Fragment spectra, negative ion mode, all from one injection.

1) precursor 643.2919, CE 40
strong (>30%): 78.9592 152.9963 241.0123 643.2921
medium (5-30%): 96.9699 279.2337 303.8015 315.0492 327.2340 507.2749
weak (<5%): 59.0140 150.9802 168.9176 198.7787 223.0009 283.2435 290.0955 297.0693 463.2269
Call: Lipid: LPI 22:6 (C31H49O12P, [M-H]-). Retention time: 9.5 min.
Peaks: 643.2921 precursor | 507.2749 C24H44O9P- loss of C7H4O3 | 327.2340 C22H31O2- | 315.0492 C9H16O10P- | 283.2435 C21H31- | 279.2337 C18H31O2- | 241.0123 C6H10O8P- | 152.9963 C3H6O5P- | 96.9699 H2O4P- | 78.9592 O3P-

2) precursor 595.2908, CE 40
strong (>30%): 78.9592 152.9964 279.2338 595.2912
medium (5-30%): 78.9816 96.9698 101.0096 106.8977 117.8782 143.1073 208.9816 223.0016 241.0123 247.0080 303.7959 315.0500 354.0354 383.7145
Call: Level 3: LPI 18:2 | C27H49O12P | [M-H]-. Retention time: 9.5 min.
Peaks: 595.2912 precursor | 315.0500 C9H16O10P- | 279.2338 C18H31O2- | 241.0123 C6H10O8P- | 223.0016 C6H8O7P- | 152.9964 C3H6O5P- | 143.1073 C8H15O2- | 96.9698 H2O4P- | 78.9592 O3P-

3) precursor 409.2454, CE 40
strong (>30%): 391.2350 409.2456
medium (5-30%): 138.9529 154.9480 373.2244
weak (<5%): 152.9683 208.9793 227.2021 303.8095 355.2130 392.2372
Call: Formula only (level 4): C19H38O9, [M-H]-. Retention time: 9.6 min.
Peaks: 409.2456 precursor | 391.2350 C19H35O8- loss of H2O | 373.2244 C19H33O7- loss of 2 H2O

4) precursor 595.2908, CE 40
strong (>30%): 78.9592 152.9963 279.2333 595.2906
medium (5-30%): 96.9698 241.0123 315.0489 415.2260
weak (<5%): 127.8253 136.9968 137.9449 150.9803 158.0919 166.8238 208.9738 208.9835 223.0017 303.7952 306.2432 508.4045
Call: Lipid: LPI 18:2 (C27H49O12P, [M-H]-). Retention time: 9.6 min.
Peaks: 595.2906 precursor | 415.2260 C21H36O6P- loss of C6H12O6 | 315.0489 C9H16O10P- | 279.2333 C18H31O2- | 241.0123 C6H10O8P- | 152.9963 C3H6O5P- | 96.9698 H2O4P- | 78.9592 O3P-

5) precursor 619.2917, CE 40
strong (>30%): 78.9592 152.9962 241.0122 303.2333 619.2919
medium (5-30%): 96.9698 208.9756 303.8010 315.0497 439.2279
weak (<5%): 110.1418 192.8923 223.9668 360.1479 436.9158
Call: Level 3: LPI 20:4 | C29H49O12P | [M-H]-. Double-bond position and branching are not determined. Retention time: 9.6 min.
Peaks: 619.2919 precursor | 439.2279 C23H36O6P- loss of C6H12O6 | 315.0497 C9H16O10P- | 303.2333 C20H31O2- | 241.0122 C6H10O8P- | 152.9962 C3H6O5P- | 96.9698 H2O4P- | 78.9592 O3P-

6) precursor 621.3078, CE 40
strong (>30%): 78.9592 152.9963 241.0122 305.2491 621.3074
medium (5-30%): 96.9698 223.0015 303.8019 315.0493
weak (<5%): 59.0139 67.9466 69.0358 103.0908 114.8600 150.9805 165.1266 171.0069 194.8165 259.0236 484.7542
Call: Fragments are those of a lysophosphatidylinositol. Mass fits LPI 20:3, C29H51O12P, as [M-H]-. Retention time: 9.6 min.
Peaks: 621.3074 precursor | 315.0493 C9H16O10P- | 305.2491 C20H33O2- | 241.0122 C6H10O8P- | 223.0015 C6H8O7P- | 152.9963 C3H6O5P- | 96.9698 H2O4P- | 78.9592 O3P-

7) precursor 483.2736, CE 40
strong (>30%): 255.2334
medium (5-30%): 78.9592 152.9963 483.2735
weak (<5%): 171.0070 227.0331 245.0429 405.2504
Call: Fragments are those of a lysophosphatidylglycerol. Mass fits LPG 16:0, C22H45O9P, as [M-H]-. Retention time: 9.6 min.
Peaks: 483.2735 precursor | 255.2334 C16H31O2- | 152.9963 C3H6O5P- | 78.9592 O3P-

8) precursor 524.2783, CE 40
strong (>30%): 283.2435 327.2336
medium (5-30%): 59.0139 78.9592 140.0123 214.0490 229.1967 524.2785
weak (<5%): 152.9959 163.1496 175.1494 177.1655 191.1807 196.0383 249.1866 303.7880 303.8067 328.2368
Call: lysophosphatidylethanolamine; LPE 22:6; C27H44NO7P; [M-H]-. Retention time: 9.7 min.
Peaks: 524.2785 precursor | 327.2336 C22H31O2- loss of C5H12NO5P | 283.2435 C21H31- | 229.1967 C17H25- | 214.0490 C5H13NO6P- | 196.0383 C5H11NO5P- | 140.0123 C2H7NO4P- | 78.9592 O3P- | 59.0139 C2H3O2-

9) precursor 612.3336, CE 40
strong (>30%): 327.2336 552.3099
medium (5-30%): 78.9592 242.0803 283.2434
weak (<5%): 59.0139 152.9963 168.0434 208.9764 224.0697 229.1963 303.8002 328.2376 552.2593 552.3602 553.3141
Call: LPC 22:6, C30H50NO7P, [M+HCOO]-; lysophosphatidylcholine by its class-specific fragments. Retention time: 9.7 min.
Peaks: 552.3099 C29H47NO7P- loss of C2H4O2 | 327.2336 C22H31O2- | 283.2434 C21H31- | 242.0803 C7H17NO6P- | 152.9963 C3H6O5P- | 78.9592 O3P- | 59.0139 C2H3O2-

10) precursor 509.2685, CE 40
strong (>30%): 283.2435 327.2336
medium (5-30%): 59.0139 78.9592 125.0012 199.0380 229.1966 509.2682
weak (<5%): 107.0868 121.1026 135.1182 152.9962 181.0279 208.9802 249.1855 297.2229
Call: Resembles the [M-H]- spectrum of LPG 22:6 (m/z 555.2728); the precursor differs by -CH2O2. So [M-H]- of C27H43O7P. Treat the relationship as a lead only. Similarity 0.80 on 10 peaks. Retention time: 9.7 min.
Peaks: 509.2682 precursor | 283.2435 C21H31- | 249.1855 C16H25O2- | 229.1966 C17H25- | 199.0380 C5H12O6P- | 181.0279 C5H10O5P- | 152.9962 C3H6O5P- | 125.0012 C2H6O4P- | 121.1026 C9H13- | 78.9592 O3P-

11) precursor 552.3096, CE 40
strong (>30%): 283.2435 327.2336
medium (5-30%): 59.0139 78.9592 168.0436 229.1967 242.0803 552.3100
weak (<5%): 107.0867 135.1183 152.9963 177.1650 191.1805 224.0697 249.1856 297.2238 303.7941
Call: C29H47NO7P-; most likely C29H48NO7P as [M-H]-. No structure assigned. Estimated probability 0.97. Retention time: 9.7 min.
Structure candidates for C29H48NO7P [M-H]-, most likely first: CCC=CCC=CCC=CCC=CCC=CCC=CCCC(=O)OCC(O)COP(=O)(O)OCCN(C)C (in silico) 0.13 | other 0.87
Peaks: 552.3100 precursor | 327.2336 C22H31O2- | 283.2435 C21H31- | 242.0803 C7H17NO6P- | 229.1967 C17H25- | 168.0436 C4H11NO4P- | 78.9592 O3P- | 59.0139 C2H3O2-

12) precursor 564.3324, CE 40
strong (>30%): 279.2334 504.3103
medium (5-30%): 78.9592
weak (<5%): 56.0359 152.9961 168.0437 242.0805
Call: [M+HCOO]- of LPC 18:2, C26H50NO7P (rule-based lipid annotation). The chain is known only by its carbons and double bonds. Retention time: 9.7 min.
Peaks: 504.3103 C25H47NO7P- loss of C2H4O2 | 279.2334 C18H31O2- | 78.9592 O3P-

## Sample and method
Organism: Homo sapiens
Acquired on: Thermo Q Exactive HF-X Orbitrap
Method: reversed phase C18, negative mode
Material: monocytes (cultured cells)
Treatment: untreated control
Sample: sample source: Cultured cells
Title: Lactate activates trained immunity by fueling the tricarboxylic acid cycle and regulating histone lactylation
Repository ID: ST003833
